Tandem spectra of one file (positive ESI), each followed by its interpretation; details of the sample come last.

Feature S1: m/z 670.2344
106.029 ... 4%, 107.049 ... 30% = C7H7O+, 124.039 ... 40% = C6H6NO2+, 250.071 ... 4% = C12H12NO5+
268.081 ... 100% = C12H14NO6+, 374.123 ... 24% = C19H20NO7+
Annotation: Ion formula probably C30H40NO16+. RT 135 s.

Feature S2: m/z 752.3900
95.049 ... 38% = C6H7O+, 97.065 ... 17% = C6H9O+, 109.101 ... 8% = C8H13+, 111.080 ... 32% = C7H11O+
123.081 ... 27% = C8H11O+, 135.080 ... 9% = C9H11O+, 139.075 ... 9% = C8H11O2+, 161.096 ... 26% = C11H13O+
175.111 ... 23% = C12H15O+, 203.107 ... 16% = C13H15O2+, 231.101 ... 17% = C14H15O3+, 477.263 ... 35%
495.273 ... 100% = C30H39O6+, 513.284 ... 62% = C30H41O7+
Annotation: Ion C38H58NO14+, likely [M+NH4]+ of C38H54O14; structure open. RT 189 s.
Possible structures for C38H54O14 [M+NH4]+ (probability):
Colocynthoside A, CC(=O)OC(C)(C)C=CC(=O)C(C)(O)C1C(O)CC2(C)C3C(O)C=C4C(C=C(OC5OC(CO)C(O)C(O)C5O)C(=O)C4(C)C)C3(C)C(=O)CC12C 30%
none of these 70%

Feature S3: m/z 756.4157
95.049 ... 27% = C6H7O+, 97.065 ... 23% = C6H9O+, 111.080 ... 6% = C7H11O+, 147.116 ... 6% = C11H15+
161.096 ... 14% = C11H13O+, 171.116 ... 11% = C13H15+, 184.073 ... 75% = C9H12O4+•, 189.127 ... 14% = C13H17O+
231.101 ... 7% = C14H15O3+, 421.272 ... 7%, 445.274 ... 11%, 463.283 ... 43%
481.294 ... 100%, 499.305 ... 32% = C30H43O6+
Annotation: Precursor ion composition C38H62NO14+; no structure assigned. RT 221 s.

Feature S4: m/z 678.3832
95.049 ... 29% = C6H7O+, 97.065 ... 17% = C6H9O+, 111.080 ... 14% = C7H11O+, 119.085 ... 11% = C9H11+
123.080 ... 28% = C8H11O+, 147.117 ... 14% = C11H15+, 159.117 ... 11% = C12H15+, 161.096 ... 14% = C11H13O+
171.117 ... 12% = C13H15+, 175.112 ... 13% = C12H15O+, 189.128 ... 23% = C13H17O+, 421.271 ... 16% = C28H37O3+
463.283 ... 39%, 481.294 ... 100% = C30H41O5+ (loss of C6H15NO6)
Annotation: Composition C36H56NO11+; not identified further. Class: Steroids and steroid derivatives. RT 222 s.

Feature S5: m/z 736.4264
107.085 ... 23% = C8H11+, 109.101 ... 77% = C8H13+, 127.039 ... 20% = C6H7O3+, 135.116 ... 55% = C10H15+
149.096 ... 26% = C10H13O+, 179.143 ... 22% = C12H19O+, 189.164 ... 31% = C14H21+, 319.226 ... 100% = C20H31O3+
371.259 ... 38%, 389.269 ... 24% = C24H37O4+, 425.337 ... 12%, 435.325 ... 22% = C30H43O2+
453.336 ... 99% = C30H45O3+, 471.347 ... 37% = C30H47O4+
Annotation: Composition C39H62NO12+; not identified further. RT 254 s.

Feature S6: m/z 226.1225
84.960 ... 8%, 91.054 ... 100% = C7H7+ (loss of C8H9NO), 143.997 ... 5%, 148.075 ... 8% = C9H10NO+ (loss of C6H6)
162.007 ... 11%, 181.101 ... 9% = C14H13+ (loss of CH3NO), 226.122 ... 14% = C15H16NO+ precursor
Annotation: Composition C15H16NO+; not identified further. RT 264 s.

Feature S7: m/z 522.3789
86.096 ... 60% = C5H12N+, 105.070 ... 6% = C8H9+, 132.102 ... 75% = C6H14NO2+, 159.117 ... 7% = C12H15+
199.148 ... 5% = C15H19+, 209.133 ... 26% = C16H17+, 213.164 ... 18% = C16H21+, 214.144 ... 14% = C11H20NO3+
225.163 ... 7% = C17H21+, 227.143 ... 22% = C16H19O+, 319.241 ... 34%, 337.251 ... 60%
468.347 ... 100% = C30H46NO3+ (loss of 3 H2O), 486.357 ... 14% = C30H48NO4+ (loss of 2 H2O)
Annotation: Leucocholic acid, CC(C)CC(NC(=O)CCC(C)C1CCC2C3C(O)CC4CC(O)CCC4(C)C3CC(O)C12C)C(=O)O or a close isomer (C30H51NO6, [M+H]+). Class: Steroids and steroid derivatives. RT 271 s.
Possible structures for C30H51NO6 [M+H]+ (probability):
Leucocholic acid, CC(C)CC(NC(=O)CCC(C)C1CCC2C3C(O)CC4CC(O)CCC4(C)C3CC(O)C12C)C(=O)O 8%
Ile-CA, CCC(C)C(NC(=O)CCC(C)C1CCC2C3C(O)CC4CC(O)CCC4(C)C3CC(O)C12C)C(=O)O 6%
CC(CCC(=O)NCCCCCC(=O)O)C1CCC2C3C(O)CC4CC(O)CCC4(C)C3CC(O)C12C 6%
CCC(C)C(NC(=O)CCC(C)C1CCC2C3CC(O)C4CC(O)CCC4(C)C3CC(O)C12C)C(=O)O 3%
COC(=O)C(NC(=O)CCC(C)C1CCC2C3C(O)CC4CC(O)CCC4(C)C3CC(O)C12C)C(C)C 3%
none of these 74%

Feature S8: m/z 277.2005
87.044 ... 100% = C4H7O2+ (loss of C10H22O3), 115.111 ... 46% = C7H15O+ (loss of C7H14O4), 117.091 ... 30% = C6H13O2+ (loss of C8H16O3), 136.872 ... 5%
173.154 ... 18% = C10H21O2+ (loss of C4H8O3), 222.050 ... 5%
Annotation: Ion C14H29O5+, likely [M+H]+ of C14H28O5; structure open. RT 293 s.

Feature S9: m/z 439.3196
81.070 ... 10% = C6H9+, 93.070 ... 6% = C7H9+, 95.085 ... 19% = C7H11+, 107.085 ... 6% = C8H11+
109.101 ... 11% = C8H13+, 133.101 ... 7% = C10H13+, 137.132 ... 10% = C10H17+, 187.111 ... 8% = C13H15O+
201.127 ... 8% = C14H17O+, 215.143 ... 7% = C15H19O+, 227.143 ... 6% = C16H19O+, 403.299 ... 8% = C29H39O+ (loss of 2 H2O)
421.310 ... 22% = C29H41O2+ (loss of H2O), 439.320 ... 100% = C29H43O3+ precursor
Annotation: Composition C29H43O3+; not identified further. RT 317 s.

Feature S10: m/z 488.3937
81.070 ... 6% = C6H9+, 83.086 ... 5% = C6H11+, 85.101 ... 5% = C6H13+, 95.085 ... 92% = C7H11+
97.101 ... 3%, 109.101 ... 3%, 141.091 ... 12% = C8H13O2+, 159.101 ... 21% = C8H15O3+
215.128 ... 71% = C11H19O4+, 263.048 ... 3%, 313.273 ... 100% = C19H37O3+ (loss of C8H17NO3), 313.312 ... 5%
376.174 ... 5%, 453.356 ... 42% = C27H49O5+ (loss of H2O + NH3)
Annotation: Composition C27H54NO6+; not identified further. Class: Glycerolipids. RT 351 s.

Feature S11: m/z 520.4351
85.101 ... 3%, 107.049 ... 7% = C7H7O+, 135.044 ... 2%, 149.059 ... 18% = C9H9O2+
163.111 ... 2%, 177.054 ... 100% = C10H9O3+, 195.064 ... 4%, 213.075 ... 2%
233.116 ... 10% = C14H17O3+
Annotation: Ion C32H58NO4+, likely [M+NH4]+ of C32H54O4; structure open. RT 414 s.

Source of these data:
Source: Cucumis melo and Bacillus subtilis
Instrument: Q Exactive
Preparation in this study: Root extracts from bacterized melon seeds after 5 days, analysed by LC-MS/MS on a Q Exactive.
Time: 5 days
Strain: FZB42
Setting: root position: extremo
Genotype: bmyA fen double knockout
Material: seed root
Title: Bacterized roots 3
MassIVE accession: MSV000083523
